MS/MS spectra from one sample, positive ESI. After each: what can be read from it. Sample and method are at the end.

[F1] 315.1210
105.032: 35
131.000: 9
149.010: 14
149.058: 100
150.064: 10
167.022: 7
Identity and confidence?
[M+H]+ of C18H18O5: Diethylene glycol dibenzoate, O=C(OCCOCCOC(=O)c1ccccc1)c1ccccc1, or an isomer much like it. RT 2 s.
Chance of each structure for C18H18O5 [M+H]+: Diethylene glycol dibenzoate, O=C(OCCOCCOC(=O)c1ccccc1)c1ccccc1 0.41; not listed 0.59
Assigned peaks: 149.058 = C9H9O2+; 105.032 = C7H5O+

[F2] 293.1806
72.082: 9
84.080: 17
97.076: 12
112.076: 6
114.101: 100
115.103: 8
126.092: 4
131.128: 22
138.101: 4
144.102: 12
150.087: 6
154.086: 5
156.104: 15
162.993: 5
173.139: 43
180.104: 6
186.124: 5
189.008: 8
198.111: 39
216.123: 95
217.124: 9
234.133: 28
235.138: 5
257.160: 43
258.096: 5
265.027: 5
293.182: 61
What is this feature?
Likely formula C11H24N4O5 ([M+H]+, ion C11H25N4O5+). RT 13 s.
Chance of each structure for C11H24N4O5 [M+H]+: NC(N)=NCCCCNCC(=O)C(O)C(O)C(O)CO (in silico) 0.06; NC(N)=NCCCCNC(C=O)C(O)C(O)C(O)CO (in silico) 0.05; not listed 0.89
Assigned peaks: 293.182 = precursor; 257.160 = C11H21N4O3+ loss of 2 H2O; 234.133 = C10H20NO5+ loss of CH5N3; 216.123 = C10H18NO4+ loss of CH7N3O; 198.111 = C10H16NO3+ loss of CH9N3O2; 186.124 = C8H16N3O2+; 173.139 = C7H17N4O+; 154.086 = C8H12NO2+; 150.087 = C4H12N3O3+; 144.102 = C7H14NO2+; 138.101 = C7H12N3+; 131.128 = C5H15N4+; 126.092 = C7H12NO+; 114.101 = C5H12N3+; 112.076 = C6H10NO+; 97.076 = C5H9N2+; 84.080 = C5H10N+

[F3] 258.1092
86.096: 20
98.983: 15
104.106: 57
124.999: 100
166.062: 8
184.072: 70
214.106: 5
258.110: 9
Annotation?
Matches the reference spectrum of Glycero-3-phosphocholine. Formula C8H20NO6P, ion [M+H]+, structure C[N+](C)(C)CCOP(=O)([O-])OCC(O)CO. (Lipids and lipid-like molecules > Glycerophospholipids). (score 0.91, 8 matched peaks). RT 17 s.
Assigned peaks: 258.110 = precursor; 184.072 = C5H15NO4P+ phosphocholine head group; 166.062 = C5H13NO3P+ from *P(=O)([O-])OCC[N+](C)(C)C; 124.999 = C2H6O4P+; 104.106 = C5H14NO+ choline; 98.983 = H4O4P+; 86.096 = C5H12N+

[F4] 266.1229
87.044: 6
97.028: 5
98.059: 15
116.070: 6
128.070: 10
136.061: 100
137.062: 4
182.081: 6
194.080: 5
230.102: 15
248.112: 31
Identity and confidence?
Likely formula C10H19NO7 ([M+H]+, ion C10H20NO7+). RT 17 s.
Chance of each structure for C10H19NO7 [M+H]+: 1-[(3-carboxypropyl)amino]-1-deoxy-fructofuranose, O=C(O)CCCNCC1(O)OC(CO)C(O)C1O 0.19; O=C(O)CCCNCC1(O)OCC(O)C(O)C1O 0.07; O=CC(NCCCC(=O)O)C(O)C(O)C(O)CO (in silico) 0.04; O=C(O)CCCNC1C(O)OC(CO)C(O)C1O 0.04; not listed 0.66
Assigned peaks: 248.112 = C10H18NO6+ loss of H2O; 230.102 = C10H16NO5+ loss of 2 H2O; 194.080 = C10H12NO3+ loss of H8O4; 182.081 = C9H12NO3+ loss of CH8O4; 136.061 = C4H10NO4+; 128.070 = C6H10NO2+; 116.070 = C5H10NO2+; 98.059 = C5H8NO+; 97.028 = C5H5O2+; 87.044 = C4H7O2+

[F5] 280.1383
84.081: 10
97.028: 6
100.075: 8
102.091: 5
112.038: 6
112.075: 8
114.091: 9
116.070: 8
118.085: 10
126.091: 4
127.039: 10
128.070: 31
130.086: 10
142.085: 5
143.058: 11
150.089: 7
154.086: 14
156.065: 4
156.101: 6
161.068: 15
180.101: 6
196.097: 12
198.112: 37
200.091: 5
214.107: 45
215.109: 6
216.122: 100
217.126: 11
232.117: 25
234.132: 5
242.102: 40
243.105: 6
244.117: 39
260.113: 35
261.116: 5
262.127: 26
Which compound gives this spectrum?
Likely formula C11H21NO7 ([M+H]+, ion C11H22NO7+). RT 18 s.
Chance of each structure for C11H21NO7 [M+H]+: N-(1-Deoxy-1-fructosyl)valine, CC(C)C(NCC1(O)OC(CO)C(O)C1O)C(=O)O 0.08; CC(C)C(NCC(=O)C(O)C(O)C(O)CO)C(=O)O 0.06; N-(1-deoxy-fructopyranos-1-yl)-valine betaine, CC(C)C(NCC1(O)OCC(O)C(O)C1O)C(=O)O 0.06; not listed 0.80
Assigned peaks: 262.127 = C11H20NO6+ loss of H2O; 244.117 = C11H18NO5+ loss of 2 H2O; 234.132 = C10H20NO5+ loss of CH2O2; 232.117 = C10H18NO5+ loss of CH4O2; 216.122 = C10H18NO4+ loss of CH2O2 + H2O; 214.107 = C10H16NO4+ loss of CH6O3; 200.091 = C9H14NO4+ loss of C2H8O3; 198.112 = C10H16NO3+ loss of CH6O4; 196.097 = C10H14NO3+ loss of CH8O4; 180.101 = C10H14NO2+; 156.101 = C8H14NO2+; 154.086 = C8H12NO2+; 150.089 = C9H12NO+; 142.085 = C7H12NO2+; 130.086 = C6H12NO2+; 128.070 = C6H10NO2+; 127.039 = C6H7O3+; 126.091 = C7H12NO+; 118.085 = C5H12NO2+; 116.070 = C5H10NO2+; 114.091 = C6H12NO+; 112.075 = C6H10NO+; 112.038 = C5H6NO2+; 102.091 = C5H12NO+; 100.075 = C5H10NO+; 97.028 = C5H5O2+; 84.081 = C5H10N+

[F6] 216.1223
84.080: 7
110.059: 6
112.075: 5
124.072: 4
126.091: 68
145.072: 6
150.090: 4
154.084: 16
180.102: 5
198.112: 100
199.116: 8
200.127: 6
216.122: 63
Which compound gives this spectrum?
Composition C10H18NO4+; not identified further. RT 18 s.
Assigned peaks: 216.122 = precursor; 198.112 = C10H16NO3+ loss of H2O; 180.102 = C10H14NO2+ loss of 2 H2O; 154.084 = C8H12NO2+ loss of C2H6O2; 150.090 = C9H12NO+ loss of CH6O3; 126.091 = C7H12NO+ loss of C3H6O3; 112.075 = C6H10NO+; 110.059 = C6H8NO+; 84.080 = C5H10N+

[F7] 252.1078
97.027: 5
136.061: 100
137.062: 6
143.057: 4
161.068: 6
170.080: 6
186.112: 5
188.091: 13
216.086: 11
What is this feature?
Likely formula C10H13N5O3 ([M+H]+, ion C10H14N5O3+). RT 20 s.
Chance of each structure for C10H13N5O3 [M+H]+: cordycepin, Nc1ncnc2c1ncn2C1OC(CO)CC1O 0.20; Deoxyadenosine, Nc1ncnc2c1ncn2C1CC(O)C(CO)O1 0.07; 5'-deoxyadenosine, CC1OC(n2cnc3c(N)ncnc32)C(O)C1O 0.06; Oxetanocin A, Nc1ncnc2c1ncn2C1OC(CO)C1CO 0.04; not listed 0.63
Assigned peaks: 216.086 = C10H10N5O+ loss of 2 H2O; 188.091 = C9H10N5+ loss of CH2O2 + H2O; 170.080 = C8H12NO3+ loss of C2H2N4; 136.061 = C5H6N5+; 97.027 = C5H5O2+

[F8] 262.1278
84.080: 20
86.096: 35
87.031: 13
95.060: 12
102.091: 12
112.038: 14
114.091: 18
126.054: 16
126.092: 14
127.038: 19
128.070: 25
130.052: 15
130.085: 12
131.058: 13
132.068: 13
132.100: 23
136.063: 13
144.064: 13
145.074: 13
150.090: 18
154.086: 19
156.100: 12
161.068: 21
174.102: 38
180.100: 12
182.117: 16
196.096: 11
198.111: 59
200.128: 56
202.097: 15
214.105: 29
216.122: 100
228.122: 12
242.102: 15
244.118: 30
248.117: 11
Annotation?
Composition C11H20NO6+; not identified further. RT 21 s.
Assigned peaks: 244.118 = C11H18NO5+ loss of H2O; 216.122 = C10H18NO4+ loss of CH2O2; 214.105 = C10H16NO4+ loss of CH4O2; 200.128 = C10H18NO3+ loss of CH2O3; 198.111 = C10H16NO3+ loss of CH2O2 + H2O; 196.096 = C10H14NO3+ loss of CH6O3; 182.117 = C10H16NO2+ loss of CH4O4; 180.100 = C10H14NO2+ loss of CH6O4; 156.100 = C8H14NO2+; 154.086 = C8H12NO2+; 150.090 = C9H12NO+; 144.064 = C6H10NO3+; 130.085 = C6H12NO2+; 128.070 = C6H10NO2+; 127.038 = C6H7O3+; 126.092 = C7H12NO+; 126.054 = C6H8NO2+; 114.091 = C6H12NO+; 112.038 = C5H6NO2+; 102.091 = C5H12NO+; 86.096 = C5H12N+; 84.080 = C5H10N+

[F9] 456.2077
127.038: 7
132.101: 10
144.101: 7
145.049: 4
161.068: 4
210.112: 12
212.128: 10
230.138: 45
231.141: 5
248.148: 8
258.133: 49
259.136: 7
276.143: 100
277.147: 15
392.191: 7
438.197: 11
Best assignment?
Likely formula C18H33NO12 ([M+H]+, ion C18H34NO12+). RT 21 s.
Chance of each structure for C18H33NO12 [M+H]+: CC(C)CC(NCC1(O)OCC(O)C(OC2OC(CO)C(O)C(O)C2O)C1O)C(=O)O 0.23; CC(C)CC(NCC1(O)OC(CO)C(OC2OC(CO)C(O)C(O)C2O)C1O)C(=O)O 0.13; not listed 0.64
Assigned peaks: 438.197 = C18H32NO11+ loss of H2O; 392.191 = C17H30NO9+ loss of CH2O2 + H2O; 276.143 = C12H22NO6+; 258.133 = C12H20NO5+; 248.148 = C11H22NO5+; 230.138 = C11H20NO4+; 212.128 = C11H18NO3+; 210.112 = C11H16NO3+; 145.049 = C6H9O4+; 144.101 = C7H14NO2+; 132.101 = C6H14NO2+; 127.038 = C6H7O3+

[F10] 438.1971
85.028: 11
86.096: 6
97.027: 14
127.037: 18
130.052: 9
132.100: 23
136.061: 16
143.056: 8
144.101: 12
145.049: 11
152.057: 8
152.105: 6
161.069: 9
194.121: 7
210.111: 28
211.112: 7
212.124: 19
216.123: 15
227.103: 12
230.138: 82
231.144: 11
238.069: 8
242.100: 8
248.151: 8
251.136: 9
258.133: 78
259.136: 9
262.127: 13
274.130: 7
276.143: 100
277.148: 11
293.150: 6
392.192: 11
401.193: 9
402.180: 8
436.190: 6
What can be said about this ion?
Composition C18H32NO11+; not identified further. RT 24 s.
Chance of each structure for C18H33NO12 [M+H-H2O]+: CC(C)CC(NCC1(O)OC(CO)C(OC2OC(CO)C(O)C(O)C2O)C1O)C(=O)O 0.10; CC(C)CC(NCC1(O)OCC(O)C(OC2OC(CO)C(O)C(O)C2O)C1O)C(=O)O 0.04; not listed 0.86
Assigned peaks: 392.192 = C17H30NO9+ loss of CH2O2; 276.143 = C12H22NO6+; 262.127 = C11H20NO6+; 258.133 = C12H20NO5+; 242.100 = C11H16NO5+; 238.069 = C11H12NO5+; 230.138 = C11H20NO4+; 216.123 = C10H18NO4+; 210.111 = C11H16NO3+; 152.105 = C9H14NO+; 145.049 = C6H9O4+; 144.101 = C7H14NO2+; 132.100 = C6H14NO2+; 127.037 = C6H7O3+; 97.027 = C5H5O2+; 86.096 = C5H12N+; 85.028 = C4H5O2+

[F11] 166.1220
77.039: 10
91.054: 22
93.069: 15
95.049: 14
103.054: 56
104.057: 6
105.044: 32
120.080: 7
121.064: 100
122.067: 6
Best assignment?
Composition C10H16NO+; not identified further. RT 25 s.
Assigned peaks: 121.064 = C8H9O+ loss of C2H7N; 120.080 = C8H10N+ loss of C2H6O; 103.054 = C8H7+ loss of C2H9NO; 95.049 = C6H7O+ loss of C4H9N; 93.069 = C7H9+ loss of C3H7NO; 91.054 = C7H7+ loss of C3H9NO; 77.039 = C6H5+ loss of C4H11NO

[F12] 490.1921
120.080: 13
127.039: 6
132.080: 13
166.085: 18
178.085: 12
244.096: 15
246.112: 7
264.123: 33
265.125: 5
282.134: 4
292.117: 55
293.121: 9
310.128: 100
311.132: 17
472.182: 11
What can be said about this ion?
Likely formula C21H31NO12 ([M+H]+, ion C21H32NO12+). Likely class: Carboxylic acids and derivatives. RT 26 s.
Chance of each structure for C21H31NO12 [M+H]+: O=C(O)C(Cc1ccccc1)NCC1(O)OCC(O)C(OC2OC(CO)C(O)C(O)C2O)C1O 0.24; O=C(O)C(Cc1ccccc1)NCC1(O)OC(CO)C(OC2OC(CO)C(O)C(O)C2O)C1O (in silico) 0.06; not listed 0.70
Assigned peaks: 310.128 = C15H20NO6+; 292.117 = C15H18NO5+; 282.134 = C14H20NO5+; 264.123 = C14H18NO4+; 246.112 = C14H16NO3+; 244.096 = C14H14NO3+; 178.085 = C10H12NO2+; 166.085 = C9H12NO2+; 132.080 = C9H10N+; 127.039 = C6H7O3+; 120.080 = C8H10N+

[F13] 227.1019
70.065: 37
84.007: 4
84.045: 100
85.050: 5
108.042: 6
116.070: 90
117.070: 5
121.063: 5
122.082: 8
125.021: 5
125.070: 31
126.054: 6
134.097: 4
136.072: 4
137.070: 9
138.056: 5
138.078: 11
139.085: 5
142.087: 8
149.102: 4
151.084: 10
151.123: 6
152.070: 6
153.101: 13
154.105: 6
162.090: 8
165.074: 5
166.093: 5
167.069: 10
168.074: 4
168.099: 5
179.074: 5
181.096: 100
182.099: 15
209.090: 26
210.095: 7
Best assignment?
C10H14N2O4, [M+H]+: PyroGlu-Pro or an isomer (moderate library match). O=C1CCC(C(=O)N2CCCC2C(=O)O)N1. (Carboxylic acids and derivatives). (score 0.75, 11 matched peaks). RT 29 s.
Assigned peaks: 209.090 = C10H13N2O3+ loss of H2O; 181.096 = C9H13N2O2+ loss of CH2O2; 167.069 = C9H11O3+ loss of CH4N2O; 126.054 = C6H8NO2+; 117.070 = C9H9+; 116.070 = C5H10NO2+; 84.045 = C4H6NO+; 70.065 = C4H8N+

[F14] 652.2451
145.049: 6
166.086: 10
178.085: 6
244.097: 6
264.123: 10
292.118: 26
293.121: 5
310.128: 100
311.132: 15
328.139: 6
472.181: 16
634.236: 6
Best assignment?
Likely formula C27H41NO17 ([M+H]+, ion C27H42NO17+). RT 30 s.
Assigned peaks: 472.181 = C21H30NO11+; 328.139 = C15H22NO7+; 310.128 = C15H20NO6+; 292.118 = C15H18NO5+; 264.123 = C14H18NO4+; 244.097 = C14H14NO3+; 178.085 = C10H12NO2+; 166.086 = C9H12NO2+; 145.049 = C6H9O4+

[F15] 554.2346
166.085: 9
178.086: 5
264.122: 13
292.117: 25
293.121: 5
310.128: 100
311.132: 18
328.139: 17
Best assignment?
Unassigned. RT 33 s.

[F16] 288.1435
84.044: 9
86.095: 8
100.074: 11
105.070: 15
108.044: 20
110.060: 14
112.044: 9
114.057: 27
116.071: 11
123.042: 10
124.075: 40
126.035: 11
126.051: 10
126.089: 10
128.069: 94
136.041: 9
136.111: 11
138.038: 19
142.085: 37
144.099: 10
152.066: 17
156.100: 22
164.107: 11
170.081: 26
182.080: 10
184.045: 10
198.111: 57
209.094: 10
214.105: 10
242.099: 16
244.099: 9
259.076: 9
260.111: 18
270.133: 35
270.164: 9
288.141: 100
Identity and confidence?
C13H22NO6+ fits the precursor and fragments; [M+H]+ of C13H21NO6. Structure not assigned. RT 35 s.
Assigned peaks: 288.141 = precursor; 270.133 = C13H20NO5+ loss of H2O; 260.111 = C11H18NO6+ loss of C2H4; 214.105 = C10H16NO4+ loss of C3H6O2; 198.111 = C10H16NO3+ loss of C3H6O3; 182.080 = C9H12NO3+; 170.081 = C8H12NO3+; 156.100 = C8H14NO2+; 142.085 = C7H12NO2+; 138.038 = C3H8NO5+; 136.111 = C9H14N+; 128.069 = C6H10NO2+; 124.075 = C7H10NO+; 123.042 = C7H7O2+; 116.071 = C5H10NO2+; 110.060 = C6H8NO+; 108.044 = C6H6NO+; 105.070 = C8H9+; 84.044 = C4H6NO+

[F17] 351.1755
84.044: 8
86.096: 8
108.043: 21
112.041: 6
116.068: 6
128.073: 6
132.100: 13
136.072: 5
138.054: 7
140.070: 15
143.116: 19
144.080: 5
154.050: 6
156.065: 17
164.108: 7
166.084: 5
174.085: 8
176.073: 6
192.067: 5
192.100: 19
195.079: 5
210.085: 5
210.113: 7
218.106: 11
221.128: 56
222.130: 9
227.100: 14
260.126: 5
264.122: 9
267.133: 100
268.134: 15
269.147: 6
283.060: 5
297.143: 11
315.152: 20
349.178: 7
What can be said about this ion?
Likely formula C14H26N2O8 ([M+H]+, ion C14H27N2O8+). Likely class: Carboxylic acids and derivatives. RT 37 s.
Chance of each structure for C14H26N2O8 [M+H]+: CC(C)CC(NC(=O)CNCC(=O)C(O)C(O)C(O)CO)C(=O)O (in silico) 0.08; CCC(C)C(NC(=O)CNCC(=O)C(O)C(O)C(O)CO)C(=O)O (in silico) 0.06; not listed 0.86
Assigned peaks: 315.152 = C14H23N2O6+ loss of 2 H2O; 297.143 = C14H21N2O5+ loss of 3 H2O; 269.147 = C13H21N2O4+ loss of CH6O4; 267.133 = C13H19N2O4+ loss of CH8O4; 221.128 = C12H17N2O2+; 210.113 = C11H16NO3+; 192.100 = C11H14NO2+; 166.084 = C9H12NO2+; 156.065 = C7H10NO3+; 144.080 = C10H10N+; 143.116 = C7H15N2O+; 140.070 = C7H10NO2+; 138.054 = C7H8NO2+; 108.043 = C6H6NO+; 86.096 = C5H12N+; 84.044 = C4H6NO+

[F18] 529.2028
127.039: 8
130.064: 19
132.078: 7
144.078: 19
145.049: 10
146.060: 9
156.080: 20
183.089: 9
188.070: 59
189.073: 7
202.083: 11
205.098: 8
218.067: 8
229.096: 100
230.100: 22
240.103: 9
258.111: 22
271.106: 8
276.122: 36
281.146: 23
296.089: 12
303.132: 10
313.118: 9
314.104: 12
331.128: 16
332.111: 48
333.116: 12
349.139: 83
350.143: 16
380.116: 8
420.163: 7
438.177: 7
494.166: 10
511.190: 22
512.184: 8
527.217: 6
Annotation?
Likely formula C23H32N2O12 ([M+H]+, ion C23H33N2O12+). RT 42 s.
Assigned peaks: 511.190 = C23H31N2O11+ loss of H2O; 494.166 = C23H28NO11+ loss of H2O + NH3; 438.177 = C21H28NO9+ loss of C2H5NO3; 420.163 = C21H26NO8+; 380.116 = C14H22NO11+; 349.139 = C17H21N2O6+; 332.111 = C17H18NO6+; 331.128 = C17H19N2O5+; 314.104 = C10H20NO10+; 303.132 = C16H19N2O4+; 296.089 = C14H16O7+•; 276.122 = C15H18NO4+; 271.106 = C15H15N2O3+; 258.111 = C15H16NO3+; 229.096 = C13H13N2O2+; 205.098 = C11H13N2O2+; 188.070 = C11H10NO2+; 156.080 = C11H10N+; 146.060 = C9H8NO+; 145.049 = C6H9O4+; 130.064 = C9H8N+; 127.039 = C6H7O3+

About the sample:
Source given for the study: food metagenome
Acquired on: maXis
Material: home brewed beer
Beverage category: beer
Extract: ethanol extraction
Method: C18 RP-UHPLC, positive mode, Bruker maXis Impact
Data set: GFOP beverage
Tags: food, beverage
Repository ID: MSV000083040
